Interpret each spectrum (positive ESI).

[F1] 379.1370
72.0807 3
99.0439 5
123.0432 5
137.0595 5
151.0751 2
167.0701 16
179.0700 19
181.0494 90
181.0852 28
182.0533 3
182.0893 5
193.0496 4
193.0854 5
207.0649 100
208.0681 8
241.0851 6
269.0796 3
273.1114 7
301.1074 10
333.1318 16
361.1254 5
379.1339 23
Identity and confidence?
Likely formula C19H22O8 ([M+H]+, ion C19H23O8+). Observed at 2.7 min.
Possible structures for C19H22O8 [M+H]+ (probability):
  COc1cc(C(=O)C(CO)c2cc(OC)c(O)c(OC)c2)cc(OC)c1O 0.09
  COc1cc(C(=O)C(CO)Oc2c(OC)cccc2OC)cc(OC)c1O 0.07
  none of these 0.84

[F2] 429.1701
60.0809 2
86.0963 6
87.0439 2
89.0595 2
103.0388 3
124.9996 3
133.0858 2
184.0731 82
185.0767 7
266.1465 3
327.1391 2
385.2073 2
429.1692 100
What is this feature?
No annotation. Observed at 2.7 min.

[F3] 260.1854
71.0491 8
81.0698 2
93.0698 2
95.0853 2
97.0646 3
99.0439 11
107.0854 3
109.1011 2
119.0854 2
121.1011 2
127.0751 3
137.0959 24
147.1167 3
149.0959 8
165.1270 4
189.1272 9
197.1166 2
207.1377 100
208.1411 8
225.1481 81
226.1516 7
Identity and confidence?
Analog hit: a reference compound | CC(C)(O)C1CC=C(CCO)C(O)C1 | [M+NH4]+ | delta +42.0106 | +C2H2O. 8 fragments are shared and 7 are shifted. Formula C13H22O4, [M+NH4]+. Treat the relationship as a lead only. Observed at 3.4 min.

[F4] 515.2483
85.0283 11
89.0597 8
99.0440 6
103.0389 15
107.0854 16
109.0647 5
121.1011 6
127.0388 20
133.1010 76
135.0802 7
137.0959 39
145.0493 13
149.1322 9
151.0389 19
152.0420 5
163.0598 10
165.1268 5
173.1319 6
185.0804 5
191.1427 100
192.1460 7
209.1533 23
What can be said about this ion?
Ion formula C25H39O11+; adduct and structure open. Likely class: Saccharolipids. Observed at 3.7 min.

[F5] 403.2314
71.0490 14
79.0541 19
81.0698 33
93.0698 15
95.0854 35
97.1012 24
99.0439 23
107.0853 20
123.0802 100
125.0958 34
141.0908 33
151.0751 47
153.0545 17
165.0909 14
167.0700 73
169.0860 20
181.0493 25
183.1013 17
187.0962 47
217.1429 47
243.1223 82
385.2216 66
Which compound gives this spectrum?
Ion formula probably C20H35O8+. Another ion of the same compound would help confirm this. Observed at 4.4 min.

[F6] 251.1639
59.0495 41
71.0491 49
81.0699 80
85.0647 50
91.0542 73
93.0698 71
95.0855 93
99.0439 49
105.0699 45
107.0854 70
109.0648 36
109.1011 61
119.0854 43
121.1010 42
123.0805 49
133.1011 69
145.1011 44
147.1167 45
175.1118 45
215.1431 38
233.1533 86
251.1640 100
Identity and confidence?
Level 3: related to the [M+H]+ ion of 1-methyl-4-(6-methylhept-5-en-2-yl)-2,3-dioxabicyclo[2.2.2]oct-5-ene, CC(C)=CCCC(C)C12C=CC(C)(CC1)OO2, with +O -H2 (+13.9793 Da). (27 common, 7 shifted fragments) Likely C15H22O3, observed as [M+H]+. Treat the relationship as a lead only. Observed at 5.1 min.

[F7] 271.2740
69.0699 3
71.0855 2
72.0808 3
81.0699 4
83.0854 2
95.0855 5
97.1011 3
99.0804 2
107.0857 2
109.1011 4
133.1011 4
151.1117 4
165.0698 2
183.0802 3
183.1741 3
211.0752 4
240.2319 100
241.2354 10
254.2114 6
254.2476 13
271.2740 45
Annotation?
Likely formula C16H34N2O ([M+H]+, ion C16H35N2O+). Observed at 5.2 min.
Possible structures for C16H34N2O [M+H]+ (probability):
  N-[3-(methylamino)propyl]dodecanamide, CCCCCCCCCCCC(=O)NCCCNC 0.25
  none of these 0.75

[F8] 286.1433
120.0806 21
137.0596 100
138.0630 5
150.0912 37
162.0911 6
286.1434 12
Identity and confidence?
Assigned ions: 150.0912 C9H12NO+, 137.0596 C8H9O2+, 120.0806 C8H10N+. Likely formula C17H19NO3 ([M+H]+, ion C17H20NO3+). Observed at 5.2 min.

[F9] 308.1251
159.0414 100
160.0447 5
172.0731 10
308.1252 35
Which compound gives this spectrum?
Likely formula C17H19NO3 ([M+Na]+, ion C17H19NNaO3+). Another ion of the same compound would help confirm this. Observed at 5.2 min.

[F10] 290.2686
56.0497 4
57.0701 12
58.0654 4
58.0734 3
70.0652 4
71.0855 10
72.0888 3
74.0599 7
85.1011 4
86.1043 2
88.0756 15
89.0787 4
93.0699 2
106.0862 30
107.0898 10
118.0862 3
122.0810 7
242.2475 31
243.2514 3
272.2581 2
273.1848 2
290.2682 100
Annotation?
Ion formula C16H36NO3+; adduct and structure open. Observed at 5.3 min.

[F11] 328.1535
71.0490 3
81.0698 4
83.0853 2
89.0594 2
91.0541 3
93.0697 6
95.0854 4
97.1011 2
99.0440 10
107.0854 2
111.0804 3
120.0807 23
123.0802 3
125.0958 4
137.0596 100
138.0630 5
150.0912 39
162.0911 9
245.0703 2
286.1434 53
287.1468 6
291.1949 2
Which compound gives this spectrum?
Fragment formulas: 286.1434 C17H20NO3+, 137.0596 C8H9O2+. Likely formula C19H21NO4 ([M+H]+, ion C19H22NO4+). Observed at 5.3 min.

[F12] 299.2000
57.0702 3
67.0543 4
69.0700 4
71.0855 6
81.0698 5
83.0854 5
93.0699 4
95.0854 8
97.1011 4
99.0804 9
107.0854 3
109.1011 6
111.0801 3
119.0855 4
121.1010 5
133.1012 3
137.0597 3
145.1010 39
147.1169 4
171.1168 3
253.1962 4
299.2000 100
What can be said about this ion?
Assigned ions: 145.1010 C11H13+, 99.0804 C6H11O+. Ion formula C20H27O2+; adduct and structure open. Observed at 5.5 min.

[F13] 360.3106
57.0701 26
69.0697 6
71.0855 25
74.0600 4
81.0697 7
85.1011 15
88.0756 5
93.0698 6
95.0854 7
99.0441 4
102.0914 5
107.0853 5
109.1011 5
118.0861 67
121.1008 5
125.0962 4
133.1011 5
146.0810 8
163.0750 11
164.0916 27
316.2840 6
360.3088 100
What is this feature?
Peaks explained: 164.0916 C6H14NO4+, 146.0810 C6H12NO3+, 118.0861 C5H12NO2+, 85.1011 C6H13+, 71.0855 C5H11+, 57.0701 C4H9+. Ion formula C20H42NO4+; adduct and structure open. Observed at 5.8 min.
Possible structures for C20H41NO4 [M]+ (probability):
  2-[bis(2-hydroxyethyl)-tetradecylazaniumyl]acetate, CCCCCCCCCCCCCC[N+](CCO)(CCO)CC(=O)[O-] 0.12
  none of these 0.88

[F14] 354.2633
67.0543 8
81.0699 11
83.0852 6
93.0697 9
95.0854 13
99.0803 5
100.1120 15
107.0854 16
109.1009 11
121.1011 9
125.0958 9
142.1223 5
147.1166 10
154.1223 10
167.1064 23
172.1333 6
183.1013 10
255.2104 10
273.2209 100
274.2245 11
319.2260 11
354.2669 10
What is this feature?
Peaks explained: 273.2209 C19H29O+, 167.1064 C10H15O2+, 107.0854 C8H11+. Ion formula C20H36NO4+; adduct and structure open. Observed at 5.8 min.

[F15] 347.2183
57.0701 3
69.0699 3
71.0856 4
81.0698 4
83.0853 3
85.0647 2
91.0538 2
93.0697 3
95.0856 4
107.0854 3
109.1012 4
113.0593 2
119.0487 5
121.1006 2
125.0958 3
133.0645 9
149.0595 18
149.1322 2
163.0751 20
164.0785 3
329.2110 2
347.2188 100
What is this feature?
Peaks explained: 163.0751 C10H11O2+, 149.0595 C9H9O2+, 133.0645 C9H9O+. Likely formula C19H32O4 ([M+Na]+, ion C19H32NaO4+). Observed at 6.3 min.

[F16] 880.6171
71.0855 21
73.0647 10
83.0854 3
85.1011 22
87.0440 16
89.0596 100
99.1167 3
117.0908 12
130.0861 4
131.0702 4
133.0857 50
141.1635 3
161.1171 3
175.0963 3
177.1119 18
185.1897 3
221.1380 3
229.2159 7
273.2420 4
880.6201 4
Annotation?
Likely formula C42H86O17 ([M+NH4]+, ion C42H90NO17+). Likely class: Organooxygen compounds. Observed at 6.5 min.
Possible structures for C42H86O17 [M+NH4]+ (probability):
  CCCCCCCCCCOCCOCCOCCOCCOCCOCCOCCOCCOCCOCCOCCOCCOCCOCCOCCOCCO 0.30
  none of these 0.70

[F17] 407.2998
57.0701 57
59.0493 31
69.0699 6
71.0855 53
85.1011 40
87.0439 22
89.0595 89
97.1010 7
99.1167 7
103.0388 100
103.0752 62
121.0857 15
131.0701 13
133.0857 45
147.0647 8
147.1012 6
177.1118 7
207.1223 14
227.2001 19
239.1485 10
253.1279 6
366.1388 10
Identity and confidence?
Main product ions: 133.0857 C6H13O3+, 103.0752 C5H11O2+, 103.0388 C4H7O3+, 89.0595 C4H9O2+, 71.0855 C5H11+, 57.0701 C4H9+. Likely formula C21H42O7 ([M+H]+, ion C21H43O7+). Likely class: Carboxylic acids and derivatives. Observed at 6.9 min.
Possible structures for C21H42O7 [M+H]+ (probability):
  CCCCCCCCCCCOCCOCCOCCOCCOCC(=O)O 0.12
  none of these 0.88

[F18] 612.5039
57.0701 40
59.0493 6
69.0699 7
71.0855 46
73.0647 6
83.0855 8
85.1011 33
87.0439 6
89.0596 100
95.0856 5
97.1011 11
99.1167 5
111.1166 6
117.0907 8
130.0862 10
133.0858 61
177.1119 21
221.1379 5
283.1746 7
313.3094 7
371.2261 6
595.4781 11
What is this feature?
Fragment formulas: 595.4781 C32H67O9+, 97.1011 C7H13+, 85.1011 C6H13+, 83.0855 C6H11+, 71.0855 C5H11+, 57.0701 C4H9+. Likely formula C32H66O9 ([M+NH4]+, ion C32H70NO9+). Observed at 8.7 min.
Possible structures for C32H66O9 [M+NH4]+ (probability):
  CCCCCCCCCCCCCCCCOCCOCCOCCOCCOCCOCCOCCOCCO 0.43
  none of these 0.57

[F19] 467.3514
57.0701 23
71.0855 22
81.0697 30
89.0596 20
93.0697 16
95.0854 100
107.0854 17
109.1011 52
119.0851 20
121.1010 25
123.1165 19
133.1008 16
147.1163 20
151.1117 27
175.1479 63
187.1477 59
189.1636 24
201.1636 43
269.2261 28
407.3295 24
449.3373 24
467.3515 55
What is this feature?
Peaks explained: 201.1636 C15H21+, 187.1477 C14H19+, 175.1479 C13H19+, 109.1011 C8H13+, 95.0854 C7H11+, 81.0697 C6H9+. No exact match. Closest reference: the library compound, C=C(C)C1CCC2(COC(C)=O)CCC3(C)C(CCC4C5(C)CCC(=O)C(C)(C)C5CCC43C)C12 ([M+H]+ 483.3833), shifted by -16.0313 (-CH4). (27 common, 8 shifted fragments) So [M+H]+ of C31H46O3. The formula is firmer than the structure. Observed at 8.7 min.

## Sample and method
Source given for the study: built environment
Instrument: Q Exactive
Preparation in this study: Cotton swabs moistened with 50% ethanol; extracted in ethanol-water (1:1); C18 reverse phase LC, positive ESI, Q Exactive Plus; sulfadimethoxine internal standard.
Run details: extract: 50% ethanol; material: cloth surface swab; method: C18 positive ESI Q Exactive Plus; setting: teaching building; surface location: elevatorFloor
Study: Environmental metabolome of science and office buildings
Keywords: built environment
